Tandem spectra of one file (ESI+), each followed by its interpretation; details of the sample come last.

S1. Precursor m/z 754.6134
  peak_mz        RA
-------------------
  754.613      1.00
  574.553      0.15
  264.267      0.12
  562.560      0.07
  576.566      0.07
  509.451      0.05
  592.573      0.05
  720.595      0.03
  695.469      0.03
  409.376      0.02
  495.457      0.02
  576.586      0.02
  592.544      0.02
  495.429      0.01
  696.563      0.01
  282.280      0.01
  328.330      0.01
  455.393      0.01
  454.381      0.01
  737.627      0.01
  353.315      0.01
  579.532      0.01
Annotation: Level 3: HexCer 18:1;O2/20:1 | C44H83NO8 | [M+H]+. RT 9.8 min.
Peaks: 754.613 = precursor | 592.544 = C41H70NO+ | 579.532 = C37H71O4+ | 574.553 = C38H72NO2+ | 562.560 = C37H72NO2+ | 282.280 = C18H36NO+ | 264.267 = C18H34N+

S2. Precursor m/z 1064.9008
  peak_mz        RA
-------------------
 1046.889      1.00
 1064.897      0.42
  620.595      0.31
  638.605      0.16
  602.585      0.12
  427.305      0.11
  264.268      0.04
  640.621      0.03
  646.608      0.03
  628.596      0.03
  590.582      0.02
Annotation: Likely formula C64H121NO10 ([M+H]+, ion C64H122NO10+). Likely class: Sphingolipids. RT 9.8 min.
Candidates for C64H121NO10 [M+H]+, with the chance of each: CCCCCCC=CCCCCCCCCCC(=O)OC1C(OCC(NC(=O)C(O)CCCCCCCCCCCCCCCCCCCC)C(O)C=CCCCCCCCCCCCCC)OC(CO)C(O)C1O: 29% | none of these: 71%
Peaks: 1064.897 = precursor | 1046.889 = C64H120NO9+ | 638.605 = C40H80NO4+ | 620.595 = C40H78NO3+ | 602.585 = C40H76NO2+ | 427.305 = C24H43O6+

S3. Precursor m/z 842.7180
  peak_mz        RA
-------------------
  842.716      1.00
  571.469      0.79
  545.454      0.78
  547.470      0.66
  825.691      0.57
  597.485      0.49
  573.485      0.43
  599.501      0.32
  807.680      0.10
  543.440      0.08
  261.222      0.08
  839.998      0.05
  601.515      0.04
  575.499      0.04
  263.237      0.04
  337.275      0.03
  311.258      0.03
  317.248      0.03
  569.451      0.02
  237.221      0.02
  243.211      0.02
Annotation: triacylglycerol; TG 50:5; C53H92O6; [M+NH4]+. RT 9.8 min.
Peaks: 842.716 = precursor | 825.691 = C53H93O6+ | 601.515 = C39H69O4+ | 599.501 = C39H67O4+ | 597.485 = C39H65O4+ | 575.499 = C37H67O4+ | 573.485 = C37H65O4+ | 571.469 = C37H63O4+ | 547.470 = C35H63O4+ | 545.454 = C35H61O4+ | 543.440 = C35H59O4+ | 337.275 = C21H37O3+ | 263.237 = C18H31O+ | 261.222 = C18H29O+

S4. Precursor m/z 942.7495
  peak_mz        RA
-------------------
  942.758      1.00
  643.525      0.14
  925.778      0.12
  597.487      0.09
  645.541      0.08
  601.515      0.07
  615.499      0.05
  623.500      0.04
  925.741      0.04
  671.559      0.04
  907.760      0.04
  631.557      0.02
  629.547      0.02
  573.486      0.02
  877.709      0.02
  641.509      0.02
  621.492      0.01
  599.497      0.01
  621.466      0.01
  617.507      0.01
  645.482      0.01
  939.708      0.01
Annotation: Lipid: TG 58:11 (C61H96O6, [M+NH4]+). Sum composition; the individual chains are not resolved. RT 9.9 min.
Peaks: 942.758 = precursor | 877.709 = C60H93O4+ | 671.559 = C43H75O5+ | 645.541 = C41H73O5+ | 643.525 = C41H71O5+ | 641.509 = C41H69O5+ | 629.547 = C41H73O4+ | 623.500 = C41H67O4+ | 621.492 = C41H65O4+ | 615.499 = C39H67O5+ | 601.515 = C39H69O4+ | 597.487 = C39H65O4+ | 573.486 = C37H65O4+

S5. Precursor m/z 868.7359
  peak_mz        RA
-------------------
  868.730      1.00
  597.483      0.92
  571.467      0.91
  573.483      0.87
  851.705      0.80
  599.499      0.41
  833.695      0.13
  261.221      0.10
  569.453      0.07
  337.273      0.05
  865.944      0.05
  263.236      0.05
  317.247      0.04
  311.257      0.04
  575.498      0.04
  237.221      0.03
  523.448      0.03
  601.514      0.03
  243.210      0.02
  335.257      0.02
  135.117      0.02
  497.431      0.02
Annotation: Formula only (level 4): ion C55H98NO6+; adduct uncertain. RT 9.8 min.
Peaks: 868.730 = precursor | 599.499 = C39H67O4+ | 569.453 = C37H61O4+ | 337.273 = C21H37O3+ | 317.247 = C21H33O2+ | 311.257 = C19H35O3+ | 263.236 = C18H31O+ | 261.221 = C18H29O+

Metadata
Source: Mus musculus
Method: positive ion mode
Genotype: db/db diabetic
Material: Sciatic Nerve
Health: diabetic
Data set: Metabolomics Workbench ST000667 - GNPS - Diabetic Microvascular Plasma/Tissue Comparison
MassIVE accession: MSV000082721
